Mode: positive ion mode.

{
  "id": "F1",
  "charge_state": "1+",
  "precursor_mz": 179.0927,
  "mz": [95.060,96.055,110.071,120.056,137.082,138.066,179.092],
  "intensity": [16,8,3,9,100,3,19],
  "annotation": ["C5H7N2+ loss of C3H4N2O","C4H6N3+ loss of C4H5NO","","C6H6N3+ loss of C2H5NO","C6H9N4+ loss of C2H2O","","C8H11N4O+ precursor"]
}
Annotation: The ion is C8H11N4O+. (p = 1.00). Retention 0.5 min.

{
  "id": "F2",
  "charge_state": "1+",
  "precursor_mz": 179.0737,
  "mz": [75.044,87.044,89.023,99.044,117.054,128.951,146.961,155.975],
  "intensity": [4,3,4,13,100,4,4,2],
  "annotation": ["C3H7O2+","","C3H5O3+ loss of C4H10S","C5H7O2+ loss of C2H8OS","C5H9O3+ loss of C2H6S","","",""]
}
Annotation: (4-carboxy-3-hydroxybutyl)-dimethylsulfanium, C[S+](C)CCC(O)CC(=O)O or a close isomer (C7H15O3S, [M]+). (p = 0.95). Retention 0.8 min.

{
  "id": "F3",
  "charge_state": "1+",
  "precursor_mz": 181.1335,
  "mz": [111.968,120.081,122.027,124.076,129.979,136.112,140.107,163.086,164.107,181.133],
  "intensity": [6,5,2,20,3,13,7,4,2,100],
  "annotation": ["","C8H10N+ loss of C2H7NO","","C7H10NO+ loss of C3H7N","","C9H14N+ loss of CH3NO","C8H14NO+ loss of C2H3N","","C10H14NO+ loss of NH3","C10H17N2O+ precursor"]
}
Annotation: The ion is C10H17N2O+. (p = 0.98). Retention 0.9 min.

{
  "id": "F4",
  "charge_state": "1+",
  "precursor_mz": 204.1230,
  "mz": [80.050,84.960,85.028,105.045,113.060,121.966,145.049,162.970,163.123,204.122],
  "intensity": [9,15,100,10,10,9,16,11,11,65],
  "annotation": ["C5H6N+","","C4H5O2+","","C6H9O2+ loss of C3H9NO2","","C6H9O4+ loss of C3H9N","","","C9H18NO4+ precursor"]
}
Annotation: The ion is C9H18NO4+. (p = 1.00). Retention 0.9 min.

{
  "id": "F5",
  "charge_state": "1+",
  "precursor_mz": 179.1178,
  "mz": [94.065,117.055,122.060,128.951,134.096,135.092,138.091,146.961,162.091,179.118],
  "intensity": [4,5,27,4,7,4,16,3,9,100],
  "annotation": ["C6H8N+ loss of C4H7NO","","C7H8NO+ loss of C3H7N","","C9H12N+ loss of CH3NO","C8H11N2+ loss of C2H4O","C8H12NO+ loss of C2H3N","","C10H12NO+ loss of NH3","C10H15N2O+ precursor"]
}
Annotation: The ion is C10H15N2O+. (p = 1.00). Retention 0.9 min.

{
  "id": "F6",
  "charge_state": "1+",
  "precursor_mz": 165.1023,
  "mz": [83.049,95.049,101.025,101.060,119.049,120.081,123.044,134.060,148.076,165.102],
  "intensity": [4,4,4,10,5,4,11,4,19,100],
  "annotation": ["C5H7O+ loss of C4H6N2","C6H7O+ loss of C3H6N2","","","C8H7O+ loss of CH6N2","C8H10N+ loss of CH3NO","","C8H8NO+ loss of CH5N","C9H10NO+ loss of NH3","C9H13N2O+ precursor"]
}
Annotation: The ion is C9H13N2O+. (p = 0.96). Retention 0.9 min.

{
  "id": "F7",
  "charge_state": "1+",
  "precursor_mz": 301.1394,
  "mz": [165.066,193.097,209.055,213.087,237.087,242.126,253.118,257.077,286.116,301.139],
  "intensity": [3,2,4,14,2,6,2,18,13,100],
  "annotation": ["C8H9N2O2+","C10H13N2O2+","","C9H13N2O4+ loss of C4H8O2","C11H13N2O4+ loss of C2H8O2","C11H18N2O4+•","C12H17N2O4+ loss of CH4O2","C10H13N2O6+ loss of C3H8","C12H18N2O6+•","C13H21N2O6+ precursor"]
}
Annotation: Likely formula C13H20N2O6 ([M+H]+, ion C13H21N2O6+). Class: Carboxylic acids and derivatives. (p = 0.97). Retention 1.0 min.

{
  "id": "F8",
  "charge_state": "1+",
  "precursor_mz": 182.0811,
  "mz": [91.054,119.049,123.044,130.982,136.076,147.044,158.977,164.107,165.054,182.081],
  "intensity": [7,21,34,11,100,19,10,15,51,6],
  "annotation": ["C7H7+ loss of C2H5NO3","C8H7O+ loss of CH5NO2","C7H7O2+ loss of C2H5NO","","C8H10NO+ loss of CH2O2","C9H7O2+ loss of H2O + NH3","","","C9H9O3+ loss of NH3","C9H12NO3+ precursor"]
}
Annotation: [M+H]+ of Tyrosine (C9H11NO3); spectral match. NC(Cc1ccc(O)cc1)C(=O)O Isomers are not excluded. (Organic acids and derivatives / Carboxylic acids and derivatives). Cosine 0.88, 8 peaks. Retention 1.0 min.

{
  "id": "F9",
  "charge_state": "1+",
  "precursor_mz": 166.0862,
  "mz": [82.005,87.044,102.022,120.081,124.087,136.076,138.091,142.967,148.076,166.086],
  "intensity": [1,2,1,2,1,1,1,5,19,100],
  "annotation": ["","C4H7O2+ loss of C5H5N","","C8H10N+ loss of CH2O2","","C8H10NO+ loss of CH2O","C8H12NO+ loss of CO","","C9H10NO+ loss of H2O","C9H12NO2+ precursor"]
}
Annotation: Likely formula C9H11NO2 ([M+H]+, ion C9H12NO2+). (p = 0.83). Retention 1.0 min.
Possible structures for C9H11NO2 [M+H]+ (probability): Atrolactamide, CC(O)(C(N)=O)c1ccccc1 (0.14); something else (0.86)

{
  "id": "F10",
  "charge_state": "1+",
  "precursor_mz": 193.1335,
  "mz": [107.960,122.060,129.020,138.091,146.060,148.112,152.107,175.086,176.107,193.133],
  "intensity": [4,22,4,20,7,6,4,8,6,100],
  "annotation": ["","C7H8NO+ loss of C4H9N","","C8H12NO+ loss of C3H5N","","C10H14N+ loss of CH3NO","C9H14NO+ loss of C2H3N","","C11H14NO+ loss of NH3","C11H17N2O+ precursor"]
}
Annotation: The ion is C11H17N2O+. (p = 0.98). Retention 1.0 min.

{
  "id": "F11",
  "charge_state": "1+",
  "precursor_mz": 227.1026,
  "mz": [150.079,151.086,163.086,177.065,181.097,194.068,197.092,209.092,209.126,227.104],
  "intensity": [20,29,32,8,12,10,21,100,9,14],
  "annotation": ["C8H10N2O+•","C8H11N2O+ loss of C2H4O3","C9H11N2O+ loss of CH2O2 + H2O","C9H9N2O2+ loss of CH6O2","C9H13N2O2+ loss of CH2O2","C9H10N2O3+•","C9H13N2O3+ loss of CH2O","C10H13N2O3+ loss of H2O","","C10H15N2O4+ precursor"]
}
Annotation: Likely formula C10H14N2O4 ([M+H]+, ion C10H15N2O4+). (p = 0.96). Retention 1.1 min.

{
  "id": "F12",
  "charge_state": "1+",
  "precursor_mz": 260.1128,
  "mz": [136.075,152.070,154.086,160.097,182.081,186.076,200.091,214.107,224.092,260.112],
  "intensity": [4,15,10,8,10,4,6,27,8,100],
  "annotation": ["C8H10NO+","C8H10NO2+","C8H12NO2+","C7H14NO3+","C9H12NO3+ loss of C2H6O3","C8H12NO4+ loss of C3H6O2","C9H14NO4+ loss of C2H4O2","C10H16NO4+ loss of CH2O2","C11H14NO4+ loss of 2 H2O","C11H18NO6+ precursor"]
}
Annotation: Likely formula C11H17NO6 ([M+H]+, ion C11H18NO6+). Class: Carboxylic acids and derivatives. (p = 0.97). Retention 1.2 min.

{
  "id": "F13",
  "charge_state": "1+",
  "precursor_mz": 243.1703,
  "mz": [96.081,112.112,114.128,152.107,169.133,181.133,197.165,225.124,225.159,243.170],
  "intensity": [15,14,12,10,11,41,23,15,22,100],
  "annotation": ["C6H10N+","C7H14N+","C7H16N+","C9H14NO+ loss of C3H9NO2","C9H17N2O+ loss of C3H6O2","C10H17N2O+ loss of C2H6O2","C11H21N2O+ loss of CH2O2","","C12H21N2O2+ loss of H2O","C12H23N2O3+ precursor"]
}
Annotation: The ion is C12H23N2O3+. (p = 0.98). Retention 1.2 min.

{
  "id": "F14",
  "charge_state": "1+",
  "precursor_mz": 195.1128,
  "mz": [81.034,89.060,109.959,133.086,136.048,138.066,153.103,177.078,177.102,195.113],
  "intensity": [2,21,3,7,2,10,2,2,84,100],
  "annotation": ["","","","","","","","","C10H13N2O+ loss of H2O","C10H15N2O2+ precursor"]
}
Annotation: The ion is C10H15N2O2+. (p = 0.99). Retention 1.3 min.

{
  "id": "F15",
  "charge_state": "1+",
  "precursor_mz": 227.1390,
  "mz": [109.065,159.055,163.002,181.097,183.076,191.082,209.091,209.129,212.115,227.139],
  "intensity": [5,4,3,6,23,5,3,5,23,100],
  "annotation": ["C7H9O+","","","C9H13N2O2+ loss of C2H6O","C8H11N2O3+ loss of C3H8","","","C11H17N2O2+ loss of H2O","C10H16N2O3+•","C11H19N2O3+ precursor"]
}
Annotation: Likely formula C11H18N2O3 ([M+H]+, ion C11H19N2O3+). (p = 0.77). Retention 1.3 min.

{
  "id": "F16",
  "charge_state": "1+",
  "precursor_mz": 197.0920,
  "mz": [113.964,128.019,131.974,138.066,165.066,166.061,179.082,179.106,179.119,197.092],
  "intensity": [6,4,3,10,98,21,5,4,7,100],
  "annotation": ["","","","","C8H9N2O2+ loss of CH4O","","C9H11N2O2+ loss of H2O","","","C9H13N2O3+ precursor"]
}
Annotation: The ion is C9H13N2O3+. May be an in-source fragment. (p = 0.98). Retention 1.4 min.

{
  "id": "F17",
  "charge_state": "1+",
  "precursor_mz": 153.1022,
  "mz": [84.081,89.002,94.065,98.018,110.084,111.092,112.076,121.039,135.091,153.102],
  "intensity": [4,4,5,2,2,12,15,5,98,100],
  "annotation": ["","","C6H8N+ loss of C2H5NO","","","C6H11N2+ loss of C2H2O","C6H10NO+ loss of C2H3N","","C8H11N2+ loss of H2O","C8H13N2O+ precursor"]
}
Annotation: Likely formula C8H12N2O ([M+H]+, ion C8H13N2O+). (p = 0.82). Retention 1.5 min.

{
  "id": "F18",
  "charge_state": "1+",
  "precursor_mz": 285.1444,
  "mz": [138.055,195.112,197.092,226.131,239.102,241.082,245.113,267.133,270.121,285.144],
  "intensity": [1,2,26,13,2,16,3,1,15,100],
  "annotation": ["C7H8NO2+","C10H15N2O2+ loss of C3H6O3","C9H13N2O3+ loss of C4H8O2","C11H18N2O3+•","C11H15N2O4+ loss of C2H6O","C10H13N2O5+ loss of C3H8","","C13H19N2O4+ loss of H2O","C12H18N2O5+•","C13H21N2O5+ precursor"]
}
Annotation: [M+H]+ of Palythene (C13H20N2O5); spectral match. CC=CNC1=C(OC)C(=NCC(=O)O)CC(O)(CO)C1 The isomer CCC=NC1=C(OC)C(=NCC(=O)O)CC(O)(CO)C1 fits about as well. Belongs to Carboxylic acids and derivatives. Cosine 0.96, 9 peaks. Retention 1.5 min.

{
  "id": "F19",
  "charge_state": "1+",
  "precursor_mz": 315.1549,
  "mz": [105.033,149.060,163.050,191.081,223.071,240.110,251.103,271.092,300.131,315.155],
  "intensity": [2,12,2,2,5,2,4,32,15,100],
  "annotation": ["C7H5O+","C9H9O2+","C8H7N2O2+","","","","C12H15N2O4+ loss of C2H8O2","C11H15N2O6+ loss of C3H8","C13H20N2O6+•","C14H23N2O6+ precursor"]
}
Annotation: Likely formula C14H22N2O6 ([M+H]+, ion C14H23N2O6+). (p = 0.77). Retention 1.5 min.

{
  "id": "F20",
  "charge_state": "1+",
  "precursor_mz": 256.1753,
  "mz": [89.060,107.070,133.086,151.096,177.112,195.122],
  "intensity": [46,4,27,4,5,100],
  "annotation": ["C4H9O2+","C4H11O3+","C6H13O3+","C6H15O4+","C8H17O4+ loss of C2H9NO2","C8H19O5+ loss of C2H7NO"]
}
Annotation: Likely formula C10H22O6 ([M+NH4]+, ion C10H26NO6+). Class: Organooxygen compounds. (p = 0.97). Retention 1.7 min.
Possible structures for C10H22O6 [M+NH4]+ (probability): pentaethylene glycol, OCCOCCOCCOCCOCCO (0.18); CC(O)OCCOCCOCCOCCO (in silico) (0.10); something else (0.72)

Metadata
Source given for the study: environmental samples
MS platform: Q Exactive
Preparation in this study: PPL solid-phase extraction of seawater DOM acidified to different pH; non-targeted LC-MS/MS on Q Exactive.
Study design: Ocean dissolved organic matter (DOM) from a coastal pier was extracted on PPL sorbent at different sample pH values to optimize extraction. Duplicate extractions at pH 3 to 6 are compared, with blanks included.
Extract: PPL solid-phase extraction at pH 4
Treatment: sample pH 4 before extraction
Setting: coastal pier, seawater
Material: seawater dissolved organic matter
Project: Non-targted LC-MS/MS of SIO Pier DOM samples pH-opti
Tags: DOM, non-targted metabolomics, San Diego, Ocean
